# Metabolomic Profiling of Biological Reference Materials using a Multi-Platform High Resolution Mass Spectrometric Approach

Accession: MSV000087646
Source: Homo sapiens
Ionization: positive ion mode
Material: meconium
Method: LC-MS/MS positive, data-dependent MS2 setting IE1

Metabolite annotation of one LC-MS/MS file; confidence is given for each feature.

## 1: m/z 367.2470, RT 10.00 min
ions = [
    (81.0699,11,"C6H9+"),
    (84.0809,11),
    (93.0700,11,"C7H9+"),
    (95.0855,19,"C7H11+"),
    (99.0804,9,"C6H11O+"),
    (107.0856,15,"C8H11+"),
    (109.0648,10,"C7H9O+"),
    (109.1012,13,"C8H13+"),
    (119.0855,9,"C9H11+"),
    (121.0650,8,"C8H9O+"),
    (121.1013,9,"C9H13+"),
    (131.0857,11,"C10H11+"),
    (133.1012,16,"C10H13+"),
    (143.0857,10,"C11H11+"),
    (145.1013,14,"C11H13+"),
    (147.1169,11,"C11H15+"),
    (159.1171,11,"C12H15+"),
    (161.1325,9,"C12H17+"),
    (163.1118,9,"C11H15O+"),
    (173.0963,9,"C12H13O+"),
    (191.0702,11,"C11H11O3+"),
    (191.1066,10,"C12H15O2+"),
    (219.1376,28,"C14H19O2+"),
    (241.1952,11,"C18H25+"),
    (251.1790,28,"C19H23+"),
    (267.2106,14,"C20H27+"),
    (269.1898,53,"C19H25O+ (C2H10O4 lost)"),
    (277.1945,11,"C21H25+ (H10O5 lost)"),
    (287.1996,21,"C19H27O2+ (C2H8O3 lost)"),
    (295.2051,48,"C21H27O+ (H8O4 lost)"),
    (313.2160,34,"C21H29O2+ (3 H2O lost)"),
    (331.1902,12),
    (331.2231,14),
    (349.1394,39),
    (349.2380,100,"C21H33O4+ (H2O lost)"),
    (367.2521,9,"precursor")
]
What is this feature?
Level 4: C21H35O5+.

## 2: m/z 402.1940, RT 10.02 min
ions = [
    (81.0699,18,"C6H9+"),
    (87.0441,13,"C4H7O2+"),
    (88.0393,26,"C3H6NO2+"),
    (91.0541,12,"C7H7+"),
    (93.0699,18,"C7H9+"),
    (95.0855,11,"C7H11+"),
    (105.0700,15,"C8H9+"),
    (107.0856,18,"C8H11+"),
    (109.1013,10,"C8H13+"),
    (115.0390,18,"C5H7O3+"),
    (119.0855,11,"C9H11+"),
    (121.1012,12,"C9H13+"),
    (122.0270,18,"C3H8NO2S+"),
    (131.0855,14,"C10H11+"),
    (133.1012,77,"C10H13+"),
    (135.1168,41,"C10H15+"),
    (145.1011,11,"C11H13+"),
    (147.1169,42,"C11H15+"),
    (149.1325,13,"C11H17+"),
    (155.0703,14,"C8H11O3+"),
    (167.0705,12,"C9H11O3+"),
    (181.0866,11,"C10H13O3+"),
    (183.1169,12,"C14H15+"),
    (185.1325,33,"C14H17+"),
    (199.1481,12,"C15H19+"),
    (209.1328,11,"C16H17+"),
    (219.1376,16,"C14H19O2+"),
    (227.1425,17,"C16H19O+"),
    (245.1535,53,"C16H21O2+"),
    (263.1640,29,"C16H23O3+"),
    (281.1747,13,"C16H25O4+"),
    (295.1360,15,"C16H23O3S+"),
    (297.1517,25,"C16H25O3S+"),
    (338.1790,12,"C18H28NO3S+ (CH2O2 + H2O lost)"),
    (384.1838,45,"C19H30NO5S+ (H2O lost)"),
    (402.1949,100,"precursor")
]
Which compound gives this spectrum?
The ion is C19H32NO6S+. Estimated probability 0.99.

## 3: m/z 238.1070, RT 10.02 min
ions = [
    (56.0498,11,"C3H6N+"),
    (74.0600,31,"C3H8NO+"),
    (84.0812,2),
    (91.0542,51,"C7H7+ benzyl/tropylium"),
    (92.0797,4),
    (102.0550,65,"C4H8NO2+"),
    (120.0655,100,"C4H10NO3+ (piece *NC(C(=O)O)C(C)O)"),
    (146.1049,2),
    (162.1752,2),
    (174.0925,3),
    (192.1019,8,"C11H14NO2+ (CH2O2 lost)"),
    (202.0872,2,"C12H12NO2+ (2 H2O lost)"),
    (220.0966,10,"C12H14NO3+ (H2O lost)"),
    (238.1073,11,"precursor")
]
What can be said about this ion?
C12H15NO4, [M+H]+, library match (level 2). SMILES CC(O)C(NC(=O)Cc1ccccc1)C(=O)O

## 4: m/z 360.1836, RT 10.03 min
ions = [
    (81.0699,6,"C6H9+"),
    (86.0965,10,"C5H12N+"),
    (88.0392,13,"C3H6NO2+"),
    (93.0700,8,"C7H9+"),
    (107.0855,5,"C8H11+"),
    (119.0855,8,"C9H11+"),
    (121.1014,7,"C9H13+"),
    (122.0271,18,"C3H8NO2S+"),
    (130.0498,10,"C5H8NO3+"),
    (133.1013,10,"C10H13+"),
    (135.0802,7,"C9H11O+"),
    (147.1167,5,"C11H15+"),
    (153.0364,7,"C8H9OS+"),
    (159.1169,11,"C12H15+"),
    (161.1323,17,"C12H17+"),
    (167.0524,13,"C9H11OS+"),
    (169.1221,6,"C10H17O2+"),
    (170.1169,8,"C9H16NO2+"),
    (175.1478,6,"C13H19+"),
    (183.0477,9,"C9H11O2S+"),
    (185.1322,7,"C14H17+"),
    (201.1233,36),
    (203.1431,50,"C14H19O+"),
    (221.1535,73,"C14H21O2+"),
    (229.1179,8),
    (235.1146,7,"C14H19OS+"),
    (239.1634,7,"C14H23O3+"),
    (244.1357,8,"C12H22NO2S+"),
    (253.1255,16,"C14H21O2S+"),
    (255.1407,5,"C14H23O2S+"),
    (256.1001,6,"C12H18NO3S+"),
    (274.1104,100,"C12H20NO4S+ (C5H10O lost)"),
    (319.1909,5),
    (342.1732,65,"C17H28NO4S+ (H2O lost)"),
    (343.1556,8),
    (360.1837,60,"precursor")
]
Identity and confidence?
Likely formula C17H29NO5S ([M+H]+, ion C17H30NO5S+). Estimated probability 0.90.

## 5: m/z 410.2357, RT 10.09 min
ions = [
    (81.0698,6,"C6H9+"),
    (93.0698,3),
    (95.0856,4),
    (107.0855,5,"C8H11+"),
    (109.1010,3),
    (113.0419,2),
    (121.1011,3),
    (122.0270,9,"C3H8NO2S+"),
    (131.0853,2),
    (133.1012,5,"C10H13+"),
    (135.1167,2),
    (143.0853,3),
    (145.1011,5,"C11H13+"),
    (147.1168,8,"C11H15+"),
    (157.1011,9,"C12H13+"),
    (159.1168,11,"C12H15+"),
    (161.1322,2),
    (171.1170,7,"C13H15+"),
    (173.1324,5,"C13H17+"),
    (183.1168,3),
    (197.1326,6,"C15H17+"),
    (211.1480,5,"C16H19+"),
    (213.1643,4,"C16H21+"),
    (225.1629,3),
    (229.1588,6,"C16H21O+"),
    (251.1795,8,"C19H23+"),
    (253.1948,74,"C19H25+"),
    (269.1895,2),
    (271.2054,100,"C19H27O+"),
    (285.1668,25,"C19H25S+"),
    (289.2159,21,"C19H29O2+"),
    (303.1774,24,"C19H27OS+"),
    (374.2132,7),
    (392.2247,14,"C22H34NO3S+ (H2O lost)"),
    (393.2084,8,"C22H33O4S+ (NH3 lost)"),
    (410.2312,15,"precursor")
]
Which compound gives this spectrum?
The ion is C22H36NO4S+. Class: Steroids and steroid derivatives. Estimated probability 1.00.

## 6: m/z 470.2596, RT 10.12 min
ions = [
    (72.0807,5,"C4H10N+"),
    (84.0443,20,"C4H6NO+"),
    (86.0964,7,"C5H12N+"),
    (88.0394,4),
    (101.0710,100,"C4H9N2O+"),
    (122.0269,3),
    (129.0656,8,"C5H9N2O2+"),
    (132.1019,10,"C6H14NO2+"),
    (183.1129,51,"C9H15N2O2+"),
    (197.1286,18,"C10H17N2O2+"),
    (211.1076,38,"C10H15N2O3+"),
    (225.1236,3),
    (228.1339,11,"C10H18N3O3+"),
    (242.1497,34,"C11H20N3O3+"),
    (243.1338,47,"C11H19N2O4+"),
    (260.1602,12,"C11H22N3O4+"),
    (295.2055,5),
    (311.1709,7,"C14H23N4O4+"),
    (313.2159,4),
    (339.1661,62,"C15H23N4O5+"),
    (453.2322,3)
]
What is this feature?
Likely formula C21H35N5O7 ([M+H]+, ion C21H36N5O7+). Class: Polypeptides. Estimated probability 0.94.
Ranked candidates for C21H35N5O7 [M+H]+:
CC(C)CC(NC(=O)C(CCC(N)=O)NC(=O)C(NC(=O)C1CCC(=O)N1)C(C)C)C(=O)O (in silico) 12%
CCC(C)C(NC(=O)C(CCC(N)=O)NC(=O)C(NC(=O)C1CCC(=O)N1)C(C)C)C(=O)O (in silico) 7%
something else 81%

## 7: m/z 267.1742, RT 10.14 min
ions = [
    (81.0699,6,"C6H9+"),
    (93.0700,3,"C7H9+"),
    (95.0855,5,"C7H11+"),
    (105.0698,4,"C8H9+"),
    (107.0855,5,"C8H11+"),
    (109.1012,3,"C8H13+"),
    (119.0854,3,"C9H11+"),
    (121.0648,8,"C8H9O+"),
    (121.1014,4,"C9H13+"),
    (131.0854,3,"C10H11+"),
    (133.1011,9,"C10H13+"),
    (135.0801,3,"C9H11O+"),
    (143.0855,3,"C11H11+"),
    (145.1013,4,"C11H13+"),
    (147.0805,4,"C10H11O+"),
    (147.1167,3,"C11H15+"),
    (159.0803,5,"C11H11O+"),
    (159.1170,4,"C12H15+"),
    (171.0804,15,"C12H11O+ (C7H12 lost)"),
    (173.0960,6,"C12H13O+ (C7H10 lost)"),
    (175.1120,3,"C12H15O+ (C7H8 lost)"),
    (185.0961,4,"C13H13O+ (C6H10 lost)"),
    (187.1118,3,"C13H15O+ (C6H8 lost)"),
    (197.0808,9),
    (203.1069,3),
    (207.1178,3),
    (209.1325,8,"C16H17+ (C3H6O lost)"),
    (211.1120,4,"C15H15O+ (C4H8 lost)"),
    (221.1148,2),
    (223.1482,3,"C17H19+ (C2H4O lost)"),
    (224.1548,2),
    (225.1269,3,"C16H17O+ (C3H6 lost)"),
    (225.1634,3,"C17H21+ (C2H2O lost)"),
    (249.1098,3),
    (249.1645,10,"C19H21+ (H2O lost)"),
    (267.1742,100,"precursor")
]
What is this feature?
The ion is C19H23O+. Estimated probability 1.00.

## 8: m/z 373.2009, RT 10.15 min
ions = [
    (71.0493,14,"C4H7O+"),
    (79.0542,22,"C6H7+"),
    (81.0699,26,"C6H9+"),
    (91.0542,15,"C7H7+"),
    (93.0700,28,"C7H9+"),
    (95.0490,22,"C6H7O+"),
    (95.0855,22,"C7H11+"),
    (105.0697,22,"C8H9+"),
    (107.0490,22,"C7H7O+"),
    (107.0857,18,"C8H11+"),
    (109.0646,47,"C7H9O+"),
    (119.0855,25,"C9H11+"),
    (121.0647,25,"C8H9O+"),
    (131.0856,19,"C10H11+"),
    (133.1012,22,"C10H13+"),
    (135.0807,23,"C9H11O+"),
    (143.0858,20,"C11H11+"),
    (145.0648,15,"C10H9O+"),
    (145.1008,22,"C11H13+"),
    (147.0806,26,"C10H11O+"),
    (149.0964,16,"C10H13O+"),
    (151.0755,19,"C9H11O2+"),
    (157.1012,16,"C12H13+"),
    (159.0804,21,"C11H11O+"),
    (161.0962,25,"C11H13O+"),
    (163.0753,14,"C10H11O2+"),
    (169.1013,15,"C13H13+"),
    (173.0960,15,"C12H13O+"),
    (175.1115,15,"C12H15O+"),
    (187.1113,17,"C13H15O+"),
    (201.1274,17,"C14H17O+"),
    (203.1067,15,"C13H15O2+"),
    (337.1791,32,"C22H25O3+ (2 H2O lost)"),
    (355.1909,64,"C22H27O4+ (H2O lost)"),
    (355.2595,24),
    (373.1991,100,"precursor")
]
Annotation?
The ion is C22H29O5+. Estimated probability 0.99.
